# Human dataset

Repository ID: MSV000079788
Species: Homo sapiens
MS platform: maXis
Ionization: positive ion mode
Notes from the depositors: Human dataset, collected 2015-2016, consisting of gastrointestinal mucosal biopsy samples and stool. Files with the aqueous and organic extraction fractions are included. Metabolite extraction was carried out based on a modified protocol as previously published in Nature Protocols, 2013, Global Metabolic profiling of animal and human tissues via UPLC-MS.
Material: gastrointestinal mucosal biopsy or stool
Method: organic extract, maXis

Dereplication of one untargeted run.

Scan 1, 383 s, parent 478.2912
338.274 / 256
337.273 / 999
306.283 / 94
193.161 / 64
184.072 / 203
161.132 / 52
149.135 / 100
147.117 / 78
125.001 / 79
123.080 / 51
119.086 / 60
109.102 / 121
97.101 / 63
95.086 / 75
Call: Ion formula C23H45NO7P+; adduct and structure open. Class: Glycerophospholipids. Confidence 0.99.

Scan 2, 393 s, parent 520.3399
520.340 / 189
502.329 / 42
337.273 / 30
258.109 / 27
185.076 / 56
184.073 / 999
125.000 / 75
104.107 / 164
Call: LPC 18:2, C26H50NO7P, [M+H]+; lysophosphatidylcholine by its class-specific fragments.

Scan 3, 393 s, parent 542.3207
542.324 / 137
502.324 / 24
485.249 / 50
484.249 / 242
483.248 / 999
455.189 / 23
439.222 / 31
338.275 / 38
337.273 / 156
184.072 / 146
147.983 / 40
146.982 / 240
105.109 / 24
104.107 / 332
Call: C26H50NNaO7P+; most likely C26H50NO7P as [M+Na]+. No structure assigned. Class: Glycerophospholipids. Confidence 0.98.

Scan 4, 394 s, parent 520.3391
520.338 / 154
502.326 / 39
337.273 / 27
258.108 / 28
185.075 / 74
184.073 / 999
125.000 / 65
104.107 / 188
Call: Level 3: LPC 18:2 | C26H50NO7P | [M+H]+.

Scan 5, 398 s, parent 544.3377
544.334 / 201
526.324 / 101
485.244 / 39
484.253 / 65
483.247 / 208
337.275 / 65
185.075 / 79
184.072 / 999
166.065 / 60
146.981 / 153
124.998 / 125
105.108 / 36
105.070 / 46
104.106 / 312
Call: Lipid LPC 20:4 (C28H50NO7P, [M+H]+); chains and positions are not fixed. Confidence 0.91.

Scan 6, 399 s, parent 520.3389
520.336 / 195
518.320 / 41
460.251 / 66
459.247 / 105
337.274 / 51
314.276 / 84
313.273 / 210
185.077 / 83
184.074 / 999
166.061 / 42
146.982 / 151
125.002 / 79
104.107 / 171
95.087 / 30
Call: C26H51NO7P+; most likely C26H50NO7P as [M+H]+. No structure assigned. Class: Glycerophospholipids. Confidence 0.97.

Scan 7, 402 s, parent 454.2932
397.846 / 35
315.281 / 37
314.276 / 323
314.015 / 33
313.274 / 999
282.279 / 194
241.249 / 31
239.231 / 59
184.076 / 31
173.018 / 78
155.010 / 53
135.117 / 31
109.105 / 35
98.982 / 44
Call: LPE 16:0, C21H44NO7P, [M+H]+; lysophosphatidylethanolamine by its class-specific fragments.

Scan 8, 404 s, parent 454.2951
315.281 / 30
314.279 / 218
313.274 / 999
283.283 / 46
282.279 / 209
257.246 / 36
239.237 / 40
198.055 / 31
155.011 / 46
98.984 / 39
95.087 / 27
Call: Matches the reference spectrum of LPE 16:0: C21H44NO7P, ion [M+H]+. Class: lysophosphatidylethanolamine.

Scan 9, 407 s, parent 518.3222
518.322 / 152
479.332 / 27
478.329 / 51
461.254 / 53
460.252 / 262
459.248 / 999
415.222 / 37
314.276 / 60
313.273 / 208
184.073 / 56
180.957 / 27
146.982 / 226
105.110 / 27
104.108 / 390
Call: Lipid LPC 16:0 (C24H50NO7P, [M+Na]+); chains and positions are not fixed. Confidence 0.96.

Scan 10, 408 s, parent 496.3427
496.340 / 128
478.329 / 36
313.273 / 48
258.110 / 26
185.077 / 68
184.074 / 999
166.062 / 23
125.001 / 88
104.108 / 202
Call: Ion formula C24H51NO7P+; adduct and structure open. Class: Glycerophospholipids. Confidence 0.99.

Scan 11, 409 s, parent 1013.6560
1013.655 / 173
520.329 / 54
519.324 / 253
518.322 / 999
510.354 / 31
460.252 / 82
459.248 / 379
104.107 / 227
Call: Ion formula C48H100N2NaO14P2+; adduct and structure open. Confidence 0.99.

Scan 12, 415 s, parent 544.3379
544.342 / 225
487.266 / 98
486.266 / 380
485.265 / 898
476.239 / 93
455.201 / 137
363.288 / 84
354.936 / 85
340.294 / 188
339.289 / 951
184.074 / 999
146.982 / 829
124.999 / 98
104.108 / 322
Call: Ion formula C26H52NNaO7P+; adduct and structure open. Class: Glycerophospholipids. Confidence 1.00.

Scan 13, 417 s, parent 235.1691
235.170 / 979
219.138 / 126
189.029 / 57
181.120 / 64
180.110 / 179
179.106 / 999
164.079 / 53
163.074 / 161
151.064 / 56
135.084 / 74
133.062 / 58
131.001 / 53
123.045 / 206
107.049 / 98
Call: C15H23O2+; most likely C15H22O2 as [M+H]+. No structure assigned. Confidence 0.93.

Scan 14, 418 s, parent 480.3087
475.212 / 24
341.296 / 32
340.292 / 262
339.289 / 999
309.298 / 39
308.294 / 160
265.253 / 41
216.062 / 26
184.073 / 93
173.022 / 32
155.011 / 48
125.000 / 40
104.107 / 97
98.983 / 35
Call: Ion formula C23H47NO7P+; adduct and structure open. Class: Glycerophospholipids. Confidence 1.00.

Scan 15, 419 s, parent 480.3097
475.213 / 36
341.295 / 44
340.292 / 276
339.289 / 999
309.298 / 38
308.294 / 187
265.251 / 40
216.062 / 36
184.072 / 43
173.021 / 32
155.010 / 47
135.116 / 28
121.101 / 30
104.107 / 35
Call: lysophosphatidylethanolamine; LPE 18:1; C23H46NO7P; [M+H]+.

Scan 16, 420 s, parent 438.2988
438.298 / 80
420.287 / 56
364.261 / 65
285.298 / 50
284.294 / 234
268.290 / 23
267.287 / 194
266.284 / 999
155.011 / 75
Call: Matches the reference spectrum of LPE O-16:1: C21H44NO6P, ion [M+H]+.

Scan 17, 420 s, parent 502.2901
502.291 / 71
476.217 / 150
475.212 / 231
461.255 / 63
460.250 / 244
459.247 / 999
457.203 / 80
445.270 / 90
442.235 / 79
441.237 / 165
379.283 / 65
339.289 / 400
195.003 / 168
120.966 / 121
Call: [M+Na]+ of C23H46NO7P. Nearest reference: LPE 18:1; the fit is partial.

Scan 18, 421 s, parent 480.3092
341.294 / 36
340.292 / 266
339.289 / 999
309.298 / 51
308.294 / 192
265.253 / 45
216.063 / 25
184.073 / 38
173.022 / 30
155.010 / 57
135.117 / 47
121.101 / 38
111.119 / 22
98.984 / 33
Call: lysophosphatidylethanolamine; LPE 18:1; C23H46NO7P; [M+H]+. Double-bond position and branching are not determined.

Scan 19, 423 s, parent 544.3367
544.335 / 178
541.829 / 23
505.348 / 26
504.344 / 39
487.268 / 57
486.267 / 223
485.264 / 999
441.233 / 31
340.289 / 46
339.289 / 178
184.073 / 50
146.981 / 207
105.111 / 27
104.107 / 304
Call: C26H52NNaO7P+; most likely C26H52NO7P as [M+Na]+. No structure assigned. Class: Glycerophospholipids. Confidence 0.99.

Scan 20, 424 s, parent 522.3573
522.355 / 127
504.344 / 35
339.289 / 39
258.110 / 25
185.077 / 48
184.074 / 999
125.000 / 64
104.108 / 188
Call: Ion formula C26H53NO7P+; adduct and structure open. Confidence 1.00.

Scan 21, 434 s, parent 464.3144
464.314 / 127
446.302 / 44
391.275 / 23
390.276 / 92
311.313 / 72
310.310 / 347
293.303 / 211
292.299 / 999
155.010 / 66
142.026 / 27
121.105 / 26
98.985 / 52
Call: Lipid LPE O-18:2 (C23H46NO6P, [M+H]+), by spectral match.

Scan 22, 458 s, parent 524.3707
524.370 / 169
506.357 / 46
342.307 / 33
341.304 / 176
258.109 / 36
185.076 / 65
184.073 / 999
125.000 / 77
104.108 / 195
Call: Fragments are those of a lysophosphatidylcholine. Mass fits LPC 18:0, C26H54NO7P, as [M+H]+.

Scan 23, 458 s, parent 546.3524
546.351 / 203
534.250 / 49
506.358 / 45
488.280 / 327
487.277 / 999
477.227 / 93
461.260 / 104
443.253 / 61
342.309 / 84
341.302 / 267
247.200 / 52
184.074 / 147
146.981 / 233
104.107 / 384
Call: Lipid LPC 18:0 (C26H54NO7P, [M+Na]+); chains and positions are not fixed. Confidence 0.92.

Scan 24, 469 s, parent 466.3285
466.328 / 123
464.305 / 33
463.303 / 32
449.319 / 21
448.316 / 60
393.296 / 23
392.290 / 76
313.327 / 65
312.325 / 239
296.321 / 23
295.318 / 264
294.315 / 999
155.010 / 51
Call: C23H49NO6P+; most likely C23H48NO6P as [M+H]+. No structure assigned. Class: Glycerophospholipids. Confidence 0.98.
Possible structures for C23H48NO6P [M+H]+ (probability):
- CCCCCCCCC=CCCCCCCCCNCCOP(=O)(O)OCC(O)CO (in silico): 9%
- none of these: 91%

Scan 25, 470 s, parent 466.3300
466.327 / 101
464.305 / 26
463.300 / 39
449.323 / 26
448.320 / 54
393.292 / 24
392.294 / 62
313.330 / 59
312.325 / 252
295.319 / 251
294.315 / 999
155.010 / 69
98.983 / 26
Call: C23H49NO6P+; most likely C23H48NO6P as [M+H]+. No structure assigned. Class: Glycerophospholipids. Confidence 0.98.
Possible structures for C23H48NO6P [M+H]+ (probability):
- CCCCCCCCC=CCCCCCCCCNCCOP(=O)(O)OCC(O)CO (in silico): 9%
- none of these: 91%

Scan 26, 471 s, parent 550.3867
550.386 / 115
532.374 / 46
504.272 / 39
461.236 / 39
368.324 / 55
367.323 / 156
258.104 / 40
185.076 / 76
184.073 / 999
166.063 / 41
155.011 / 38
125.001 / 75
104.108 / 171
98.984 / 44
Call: Lipid LPC 20:1 (C28H56NO7P, [M+H]+); chains and positions are not fixed. Confidence 0.95.

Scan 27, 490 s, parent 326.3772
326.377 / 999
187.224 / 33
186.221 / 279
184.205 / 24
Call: Didecyl-dimethylammonium, CCCCCCCCCC[N+](C)(C)CCCCCCCCCC or a close isomer (C22H48N, [M]+). Class: Organonitrogen compounds. Confidence 0.95.
Possible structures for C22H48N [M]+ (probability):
- Didecyl-dimethylammonium, CCCCCCCCCC[N+](C)(C)CCCCCCCCCC: 48%
- none of these: 52%

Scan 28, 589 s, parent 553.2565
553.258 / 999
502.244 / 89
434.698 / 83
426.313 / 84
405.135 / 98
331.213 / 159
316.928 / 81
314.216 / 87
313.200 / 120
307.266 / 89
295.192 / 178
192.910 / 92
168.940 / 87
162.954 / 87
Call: No confident match or formula.

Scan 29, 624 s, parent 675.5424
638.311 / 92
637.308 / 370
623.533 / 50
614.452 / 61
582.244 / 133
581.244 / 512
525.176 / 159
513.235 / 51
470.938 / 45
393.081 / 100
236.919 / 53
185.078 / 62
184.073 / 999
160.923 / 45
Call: sphingomyelin; SM 32:1;O2; C37H75N2O6P; [M+H]+.

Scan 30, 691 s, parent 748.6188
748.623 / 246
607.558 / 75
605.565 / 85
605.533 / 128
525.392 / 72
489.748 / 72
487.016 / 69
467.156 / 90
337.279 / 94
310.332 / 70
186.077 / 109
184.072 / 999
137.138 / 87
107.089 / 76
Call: ether phosphatidylcholine; PC O-34:0; C42H86NO7P; [M+H]+.

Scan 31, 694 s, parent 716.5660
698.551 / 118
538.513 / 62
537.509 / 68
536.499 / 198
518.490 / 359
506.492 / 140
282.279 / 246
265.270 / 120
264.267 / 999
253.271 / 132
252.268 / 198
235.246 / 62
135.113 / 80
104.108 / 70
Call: C40H78NO9+; most likely C40H77NO9 as [M+H]+. No structure assigned. Confidence 0.94.

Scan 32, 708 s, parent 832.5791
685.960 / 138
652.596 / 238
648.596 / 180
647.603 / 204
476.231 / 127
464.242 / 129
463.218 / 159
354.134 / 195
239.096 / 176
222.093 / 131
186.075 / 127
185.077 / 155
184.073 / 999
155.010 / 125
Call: [M+H]+ of PC 40:7, C48H82NO8P (rule-based lipid annotation).

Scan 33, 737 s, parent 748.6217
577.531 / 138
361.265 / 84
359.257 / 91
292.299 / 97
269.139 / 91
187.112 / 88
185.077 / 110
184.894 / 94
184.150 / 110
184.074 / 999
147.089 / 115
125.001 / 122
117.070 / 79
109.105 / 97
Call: Level 3: PC O-34:0 | C42H86NO7P | [M+H]+.
